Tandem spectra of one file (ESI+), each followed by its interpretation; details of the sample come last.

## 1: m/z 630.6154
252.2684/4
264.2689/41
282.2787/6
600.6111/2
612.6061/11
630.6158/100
The ion is C42H80NO2+. Likely class: Sphingolipids. Confidence 1.00. RT 8.5 min.
Peaks: 252.2684 = C17H34N+; 264.2689 = C18H34N+; 282.2787 = C18H36NO+; 600.6111 = C41H78NO+ (loss of CH2O); 612.6061 = C42H78NO+ (loss of H2O); 630.6158 = precursor

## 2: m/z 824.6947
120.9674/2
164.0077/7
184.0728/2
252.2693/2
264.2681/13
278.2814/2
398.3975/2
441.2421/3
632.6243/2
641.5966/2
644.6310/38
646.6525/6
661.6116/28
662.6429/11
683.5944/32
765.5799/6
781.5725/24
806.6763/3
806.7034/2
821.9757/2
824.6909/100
HexCer 18:1;O2/25:1, C49H93NO8, [M+H]+; hexosylceramide by its class-specific fragments. RT 8.6 min.
Peaks: 252.2693 = C17H34N+; 264.2681 = C18H34N+; 646.6525 = C43H84NO2+ (loss of C6H10O6); 661.6116 = C43H81O4+ (loss of C6H13NO4); 662.6429 = C43H84NO3+ (loss of C6H10O5); 824.6909 = precursor

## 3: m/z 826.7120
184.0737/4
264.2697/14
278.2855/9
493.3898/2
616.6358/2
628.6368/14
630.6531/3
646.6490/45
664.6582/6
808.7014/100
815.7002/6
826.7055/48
Likely formula C49H95NO8 ([M+H]+, ion C49H96NO8+). Likely class: Sphingolipids. Confidence 0.99. RT 8.6 min.
Peaks: 264.2697 = C18H34N+; 278.2855 = C19H36N+; 628.6368 = C43H82NO+ (loss of C6H14O7); 646.6490 = C43H84NO2+ (loss of C6H12O6); 664.6582 = C43H86NO3+ (loss of C6H10O5); 808.7014 = C49H94NO7+ (loss of H2O); 826.7055 = precursor

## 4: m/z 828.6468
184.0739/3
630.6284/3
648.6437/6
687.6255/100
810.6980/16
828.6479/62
phosphatidylethanolamine; PE 42:2; C47H90NO8P; [M+H]+. RT 8.6 min.
Peaks: 648.6437 = C46H82N+ (loss of CH9O8P); 828.6479 = precursor

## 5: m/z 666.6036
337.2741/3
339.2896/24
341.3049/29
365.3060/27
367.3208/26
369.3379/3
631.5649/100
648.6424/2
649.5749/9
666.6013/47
Lipid: DG 38:2 (C41H76O5, [M+NH4]+). RT 8.6 min.
Peaks: 339.2896 = C21H39O3+; 341.3049 = C21H41O3+; 365.3060 = C23H41O3+; 367.3208 = C23H43O3+; 631.5649 = C41H75O4+ (loss of H2O + NH3); 649.5749 = C41H77O5+ (loss of NH3); 666.6013 = precursor

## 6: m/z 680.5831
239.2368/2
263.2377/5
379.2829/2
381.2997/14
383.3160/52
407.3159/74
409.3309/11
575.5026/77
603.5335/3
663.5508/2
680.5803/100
Likely formula C41H74O6 ([M+NH4]+, ion C41H78NO6+). Likely class: Glycerolipids. Confidence 1.00. RT 8.6 min.
Peaks: 263.2377 = C18H31O+; 381.2997 = C23H41O4+; 383.3160 = C23H43O4+; 407.3159 = C25H43O4+; 409.3309 = C25H45O4+; 575.5026 = C37H67O4+ (loss of C4H11NO2); 603.5335 = C39H71O4+ (loss of C2H7NO2); 680.5803 = precursor

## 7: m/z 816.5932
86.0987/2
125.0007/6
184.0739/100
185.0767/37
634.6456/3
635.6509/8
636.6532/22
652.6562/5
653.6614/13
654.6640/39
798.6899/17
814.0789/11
ether phosphatidylcholine; PC O-40:8; C48H82NO7P; [M+H]+. RT 8.6 min.
Peaks: 125.0007 = C2H6O4P+; 184.0739 = C5H15NO4P+; 635.6509 = C46H83+ (loss of C2NO7P)

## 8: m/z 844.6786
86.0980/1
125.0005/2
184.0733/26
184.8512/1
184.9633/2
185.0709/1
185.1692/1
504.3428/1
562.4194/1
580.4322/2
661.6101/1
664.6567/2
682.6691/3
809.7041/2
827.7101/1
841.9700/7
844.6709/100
Fragments are those of a phosphatidylcholine. Mass fits PC 40:1, C48H94NO8P, as [M+H]+. RT 8.6 min.
Peaks: 125.0005 = C2H6O4P+; 184.0733 = C5H15NO4P+; 580.4322 = C30H63NO7P+; 682.6691 = C43H88NO4+ (loss of C5H7O4P); 844.6709 = precursor

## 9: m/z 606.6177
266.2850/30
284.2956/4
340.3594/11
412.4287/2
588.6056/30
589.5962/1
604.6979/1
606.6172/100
The ion is C40H80NO2+. Likely class: Sphingolipids. Confidence 1.00. RT 8.7 min.
Peaks: 266.2850 = C18H36N+; 284.2956 = C18H38NO+; 340.3594 = C22H46NO+; 588.6056 = C40H78NO+ (loss of H2O); 606.6172 = precursor

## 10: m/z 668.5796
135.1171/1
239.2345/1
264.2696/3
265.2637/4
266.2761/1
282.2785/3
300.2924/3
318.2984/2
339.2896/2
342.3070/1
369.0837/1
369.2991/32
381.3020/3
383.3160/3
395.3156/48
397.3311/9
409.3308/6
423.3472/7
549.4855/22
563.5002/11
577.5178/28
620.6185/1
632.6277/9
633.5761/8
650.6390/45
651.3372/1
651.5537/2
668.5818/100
Tentative composition C40H78NO6+. RT 8.7 min.
Peaks: 264.2696 = C18H34N+; 282.2785 = C18H36NO+; 369.2991 = C22H41O4+; 381.3020 = C23H41O4+; 383.3160 = C23H43O4+; 395.3156 = C24H43O4+; 397.3311 = C24H45O4+; 409.3308 = C25H45O4+; 423.3472 = C26H47O4+; 549.4855 = C35H65O4+ (loss of C5H13NO2); 577.5178 = C37H69O4+ (loss of C3H9NO2); 651.5537 = C40H75O6+ (loss of NH3); 668.5818 = precursor

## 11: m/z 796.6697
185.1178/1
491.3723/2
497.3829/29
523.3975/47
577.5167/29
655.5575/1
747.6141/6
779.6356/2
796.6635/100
Likely formula C47H86O8 ([M+NH4]+, ion C47H90NO8+). Likely class: Glycerolipids. Confidence 0.97. RT 8.7 min.
Possible structures for C47H86O8 [M+NH4]+ (probability): CCCCCCCCC=CCCCCCCCC(=O)OCC(COC(=O)CCCCCCCCCCCCCCC)OC(=O)CCCCCCCC(=O)OC (in silico) (0.10); CCCCCCCCC=CCCCCCCCC(=O)OC(COC(=O)CCCCCCCCCCCCCCC)COC(=O)CCCCCCCC(=O)OC (in silico) (0.08); not listed (0.82)
Peaks: 497.3829 = C29H53O6+; 523.3975 = C31H55O6+; 577.5167 = C37H69O4+; 747.6141 = C46H83O7+ (loss of CH7NO); 796.6635 = precursor

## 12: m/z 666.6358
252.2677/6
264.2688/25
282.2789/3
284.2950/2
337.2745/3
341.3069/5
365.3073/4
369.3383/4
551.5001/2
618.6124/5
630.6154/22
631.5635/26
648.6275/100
[M+H]+ of Cer 42:1;O3, C42H83NO4. Confidence 0.97. RT 8.8 min.
Peaks: 252.2677 = C17H34N+; 264.2688 = C18H34N+; 341.3069 = C21H41O3+; 369.3383 = C23H45O3+; 648.6275 = C42H82NO3+ (loss of H2O)

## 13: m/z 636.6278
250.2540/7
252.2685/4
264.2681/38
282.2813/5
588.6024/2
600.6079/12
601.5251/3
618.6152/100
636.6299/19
Lipid: Cer 18:1;O2/23:0 (C41H81NO3, [M+H]+). RT 8.8 min.
Peaks: 250.2540 = C17H32N+; 264.2681 = C18H34N+; 282.2813 = C18H36NO+; 600.6079 = C41H78NO+ (loss of 2 H2O); 636.6299 = precursor

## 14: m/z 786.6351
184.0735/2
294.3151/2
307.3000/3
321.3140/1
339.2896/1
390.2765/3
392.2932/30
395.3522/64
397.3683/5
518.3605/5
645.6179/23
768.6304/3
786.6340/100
Likely formula C45H88NO7P ([M+H]+, ion C45H89NO7P+). Likely class: Glycerophospholipids. Confidence 1.00. RT 8.8 min.
Peaks: 307.3000 = C21H39O+; 390.2765 = C20H41NO4P+; 392.2932 = C20H43NO4P+; 395.3522 = C25H47O3+; 397.3683 = C25H49O3+; 518.3605 = C27H53NO6P+; 645.6179 = C43H81O3+ (loss of C2H8NO4P); 768.6304 = C45H87NO6P+ (loss of H2O); 786.6340 = precursor

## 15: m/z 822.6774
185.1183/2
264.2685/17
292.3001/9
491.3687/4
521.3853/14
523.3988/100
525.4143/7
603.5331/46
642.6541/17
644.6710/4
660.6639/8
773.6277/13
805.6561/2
Likely formula C49H88O8 ([M+NH4]+, ion C49H92NO8+). Likely class: Glycerolipids. Confidence 0.98. RT 8.8 min.
Possible structures for C49H88O8 [M+NH4]+ (probability): CCCCCCCCC=CCCCCCCCC(=O)OCC(COC(=O)CCCCCCCC=CCCCCCCCC)OC(=O)CCCCCCCC(=O)OC (in silico) (0.07); CCCCCCCCC=CCCCCCCCC(=O)OCC(COC(=O)CCCCCCCC(=O)OC)OC(=O)CCCCCCCC=CCCCCCCCC (in silico) (0.06); not listed (0.87)
Peaks: 264.2685 = C18H34N+; 292.3001 = C20H38N+; 521.3853 = C31H53O6+; 523.3988 = C31H55O6+; 525.4143 = C31H57O6+; 603.5331 = C39H71O4+; 642.6541 = C44H84NO+ (loss of C5H8O7); 644.6710 = C44H86NO+ (loss of C5H6O7); 660.6639 = C44H86NO2+ (loss of C5H6O6); 773.6277 = C48H85O7+ (loss of CH7NO)

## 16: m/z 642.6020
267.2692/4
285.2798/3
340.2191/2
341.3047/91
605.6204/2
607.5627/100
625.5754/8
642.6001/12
Level 3: DG 18:0_18:0 | C39H76O5 | [M+NH4]+. The spectrum gives chain length, not branching or attachment site. RT 8.8 min.
Peaks: 267.2692 = C18H35O+; 341.3047 = C21H41O3+; 625.5754 = C39H77O5+ (loss of NH3); 642.6001 = precursor

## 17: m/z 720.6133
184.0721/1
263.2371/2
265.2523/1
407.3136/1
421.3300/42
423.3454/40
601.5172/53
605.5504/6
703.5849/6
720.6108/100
Likely formula C44H78O6 ([M+NH4]+, ion C44H82NO6+). Likely class: Glycerolipids. Confidence 0.99. RT 8.9 min.
Peaks: 421.3300 = C26H45O4+; 423.3454 = C26H47O4+; 601.5172 = C39H69O4+ (loss of C5H13NO2); 605.5504 = C39H73O4+ (loss of C5H9NO2); 703.5849 = C44H79O6+ (loss of NH3); 720.6108 = precursor

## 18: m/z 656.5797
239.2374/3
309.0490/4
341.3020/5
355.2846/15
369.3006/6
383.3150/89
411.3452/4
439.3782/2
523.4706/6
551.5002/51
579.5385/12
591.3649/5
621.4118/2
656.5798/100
Level 3: TG 36:0 | C39H74O6 | [M+NH4]+. RT 8.9 min.
Peaks: 355.2846 = C21H39O4+; 369.3006 = C22H41O4+; 383.3150 = C23H43O4+; 523.4706 = C33H63O4+ (loss of C6H15NO2); 579.5385 = C37H71O4+ (loss of C2H7NO2); 656.5798 = precursor

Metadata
Organism: Mus musculus
Study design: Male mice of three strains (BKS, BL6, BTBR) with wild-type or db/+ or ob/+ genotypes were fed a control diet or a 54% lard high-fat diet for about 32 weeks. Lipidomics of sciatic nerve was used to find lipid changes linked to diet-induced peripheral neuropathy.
Treatment: high-fat diet (54% kcal lard)
Material: sciatic nerve
Strain: BL6 (C57BL/6J)
Method: QTOF positive mode
Genotype: db/+ heterozygote
Time: 36 weeks of age
Study: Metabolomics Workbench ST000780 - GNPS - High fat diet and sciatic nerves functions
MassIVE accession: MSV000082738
